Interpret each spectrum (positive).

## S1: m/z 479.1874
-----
> '445.4806' '6'
> '350.2827' '7'
> '348.0967' '6'
> '204.0860' '55'
> '203.8950' '7'
> '186.0760' '70' C8H12NO4+
> '168.0651' '53' C8H10NO3+
> '144.0647' '16'
> '138.0547' '100' C7H8NO2+
> '126.0551' '31' C6H8NO2+
> '92.1064' '12'
> '73.9489' '6'
-----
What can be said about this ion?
C19H30N2O12, seen as [M+H]+. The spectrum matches (NAG)(anNAM)-None, CC(=O)NC1C(OC2C3COC(O3)C(NC(C)=O)C2OC(C)C(=O)O)OC(CO)C(O)C1O (MSI level 2). Regioisomers cannot be ruled out by MS2. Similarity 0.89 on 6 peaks. RT 262 s.

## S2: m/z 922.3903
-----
> '534.2405' '29'
> '391.1803' '57'
> '329.1334' '19' C26H17+
> '302.1337' '84'
> '301.1396' '30' C13H21N2O6+
> '262.1394' '76'
> '239.1031' '18' C11H15N2O4+
> '204.0869' '53' C8H14NO5+
> '186.0763' '37' C8H12NO4+
> '173.0920' '100' C7H13N2O3+
> '168.0651' '43' C8H10NO3+
> '144.0655' '19' C6H10NO3+
> '138.0547' '80' C7H8NO2+
> '126.0549' '33' C6H8NO2+
-----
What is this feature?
Formula C37H59N7O20, ion [M+H]+. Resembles (NAG)(anNAM)-AemA (CC(=O)NC1C(OC2C3COC(O3)C(NC(C)=O)C2OC(C)C(=O)NC(C)C(=O)NC(CCC(=O)NC(CCCC(N)C(=O)O)C(=O)NC(C)C(=O)O)C(=O)O)OC(CO)C(O)C1O) but not peak for peak; possibly an isomer. RT 360 s.

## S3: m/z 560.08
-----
> '428.0358' '4'
> '348.0698' '25'
> '196.0751' '19'
> '174.0759' '7'
> '160.0969' '4'
> '137.0452' '12'
> '136.0617' '100'
> '97.0289' '20' C5H5O2+
-----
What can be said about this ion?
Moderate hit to Adenosine 5'-diphosphoribose, Nc1ncnc2c1ncn2C1OC(COP(=O)(O)OP(=O)(O)OCC2OC(O)C(O)C2O)C(O)C1O; C15H23N5O14P2 as [M+H]+. The formula is firmer than the structure. Could also be Nc1ncnc2c1ncn2C1OC(COP(=O)(O)OP(=O)(O)OCC(O)C(O)C(O)C=O)C(O)C1O. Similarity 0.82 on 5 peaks. RT 239 s.

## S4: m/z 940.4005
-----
> '559.9111' '8'
> '534.2383' '43' C16H36N7O13+
> '471.2118' '8'
> '445.1927' '13'
> '427.1801' '11' C13H27N6O10+
> '391.1827' '28'
> '302.1344' '100' C10H18N6O5+•
> '262.1395' '53'
> '239.1022' '12' C9H13N5O3+•
> '204.0869' '12' C8H14NO5+
> '173.0917' '94' C7H13N2O3+
> '168.0651' '8' C8H10NO3+
> '138.0548' '12' C7H8NO2+
> '128.0703' '8' C6H10NO2+
-----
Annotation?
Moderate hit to (NAG)(NAM)-AemA, CC(=O)NC1C(OC2C(CO)OC(O)C(NC(C)=O)C2OC(C)C(=O)NC(C)C(=O)NC(CCC(=O)NC(CCCC(N)C(=O)O)C(=O)NC(C)C(=O)O)C(=O)O)OC(CO)C(O)C1O; C37H61N7O21 as [M+H]+. The formula is firmer than the structure. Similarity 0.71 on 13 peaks. RT 315 s.

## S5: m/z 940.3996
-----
> '535.2449' '11'
> '534.2404' '59'
> '445.1935' '20'
> '391.1818' '39'
> '302.1343' '92' C10H18N6O5+•
> '262.1394' '71'
> '239.1023' '16'
> '218.0564' '14'
> '204.0865' '22' C8H14NO5+ HexNAc oxonium
> '196.0750' '14'
> '186.0763' '11' C8H12NO4+
> '173.0920' '100' C7H13N2O3+
> '168.0657' '13' C8H10NO3+
> '138.0551' '18' C7H8NO2+
-----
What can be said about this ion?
C37H61N7O21, seen as [M+H]+. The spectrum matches (NAG)(NAM)-AemA, CC(=O)NC1C(OC2C(CO)OC(O)C(NC(C)=O)C2OC(C)C(=O)NC(C)C(=O)NC(CCC(=O)NC(CCCC(N)C(=O)O)C(=O)NC(C)C(=O)O)C(=O)O)OC(CO)C(O)C1O (MSI level 2). RT 178 s.

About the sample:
Organism or sample type: Theonella swinhoei
Acquired on: Q Exactive
Preparation in this study: Sponge extracts analysed by LC-MS on a Q Exactive; extraction phases and collision energy settings varied between runs.
Material: sponge tissue
Title: Theonella swinhoei (white chemotype)
